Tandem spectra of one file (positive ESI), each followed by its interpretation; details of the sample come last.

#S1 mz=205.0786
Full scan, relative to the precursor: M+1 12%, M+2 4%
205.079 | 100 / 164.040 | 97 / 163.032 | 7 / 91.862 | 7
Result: Ion formula C11H13N2S+; adduct and structure open. Elutes at 3.1 min. Energy setting: 35.
Annotated peaks: 163.032 C8H7N2S+; 164.040 C8H8N2S+•; 205.079 precursor

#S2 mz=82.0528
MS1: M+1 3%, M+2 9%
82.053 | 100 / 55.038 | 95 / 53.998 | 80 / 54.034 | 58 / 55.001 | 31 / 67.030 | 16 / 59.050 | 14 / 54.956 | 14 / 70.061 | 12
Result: Unknown. Elutes at 3.2 min. Energy setting: 35.

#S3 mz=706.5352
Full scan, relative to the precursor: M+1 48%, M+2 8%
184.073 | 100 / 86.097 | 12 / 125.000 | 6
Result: PC 30:0, C38H76NO8P, [M+H]+; phosphatidylcholine by its class-specific fragments. Only the total of carbons and double bonds is known. Elutes at 3.2 min. Energy setting: 35.
Annotated peaks: 86.097 C5H12N+; 125.000 C2H6O4P+; 184.073 C5H15NO4P+

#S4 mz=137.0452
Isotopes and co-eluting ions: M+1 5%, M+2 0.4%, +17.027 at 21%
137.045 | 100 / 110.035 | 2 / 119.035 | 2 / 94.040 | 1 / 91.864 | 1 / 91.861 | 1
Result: Ion formula C5H5N4O+; adduct and structure open. Elutes at 3.2 min. Energy setting: 35.
Annotated peaks: 94.040 C4H4N3+; 110.035 C4H4N3O+; 119.035 C5H3N4+; 137.045 precursor

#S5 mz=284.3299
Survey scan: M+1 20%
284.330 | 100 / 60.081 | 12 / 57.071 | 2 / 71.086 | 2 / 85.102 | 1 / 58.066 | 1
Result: C19H42N+; most likely C19H42N as [M]+. No structure assigned. Class: Organonitrogen compounds. Elutes at 3.3 min. Energy setting: 35.
Annotated peaks: 57.071 C4H9+; 58.066 C3H8N+; 60.081 C3H10N+; 71.086 C5H11+; 85.102 C6H13+; 284.330 precursor
Structure candidates for C19H42N [M]+, most likely first: cetrimonium, CCCCCCCCCCCCCCCC[N+](C)(C)C, p=0.14; something else, p=0.86

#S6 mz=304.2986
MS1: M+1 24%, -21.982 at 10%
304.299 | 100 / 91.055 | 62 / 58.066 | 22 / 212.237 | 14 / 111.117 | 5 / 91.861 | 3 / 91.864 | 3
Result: [M]+ of C21H38N: Benzododecinium, CCCCCCCCCCCC[N+](C)(C)Cc1ccccc1, or an isomer much like it. Class: Benzene and substituted derivatives. Elutes at 3.3 min. Energy setting: 35.
Annotated peaks: 58.066 C3H8N+; 91.055 C7H7+; 111.117 C8H15+; 212.237 C14H30N+; 304.299 precursor
Structure candidates for C21H38N [M]+, most likely first: Benzododecinium, CCCCCCCCCCCC[N+](C)(C)Cc1ccccc1, p=0.96; something else, p=0.04

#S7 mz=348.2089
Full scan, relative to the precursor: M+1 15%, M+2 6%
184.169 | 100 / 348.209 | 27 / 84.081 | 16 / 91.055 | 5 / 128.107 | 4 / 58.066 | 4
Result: Level 4: C19H29N3OS | [M+H]+. Elutes at 3.3 min. Energy setting: 35.
Annotated peaks: 58.066 C3H8N+; 84.081 C5H10N+; 91.055 C7H7+; 128.107 C7H14NO+; 184.169 C11H22NO+; 348.209 precursor

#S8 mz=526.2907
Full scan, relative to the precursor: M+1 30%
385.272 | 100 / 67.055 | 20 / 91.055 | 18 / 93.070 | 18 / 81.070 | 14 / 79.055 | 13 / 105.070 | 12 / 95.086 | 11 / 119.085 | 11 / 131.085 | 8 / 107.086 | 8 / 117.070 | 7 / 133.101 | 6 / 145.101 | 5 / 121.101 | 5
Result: LPE 22:6, C27H44NO7P, [M+H]+; lysophosphatidylethanolamine by its class-specific fragments. The chain is known only by its carbons and double bonds. Elutes at 3.3 min. Energy setting: 35.
Annotated peaks: 67.055 C5H7+; 79.055 C6H7+; 81.070 C6H9+; 91.055 C7H7+; 93.070 C7H9+; 95.086 C7H11+; 105.070 C8H9+; 107.086 C8H11+; 117.070 C9H9+; 119.085 C9H11+; 121.101 C9H13+; 131.085 C10H11+; 133.101 C10H13+; 145.101 C11H13+

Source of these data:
Mass spectrometer: Thermo Q Exactive Orbitrap
Study design: Retinal metabolite changes in transgenic Xenopus laevis after optic nerve crush injury, compared with sham surgery and uninjured contralateral controls. Retinas were sampled 12 and 27 days after injury, with pooled retinas per sample.
Run type: pooled QC
Sample: chromatography: HILIC; Thermo Accucore Amide HILIC (150 x 2.1mm, 2.6um); material: Eye tissue
Data set: Metabolomic analysis of Axon Regeneration in Xenopus laevis Retina
Accession: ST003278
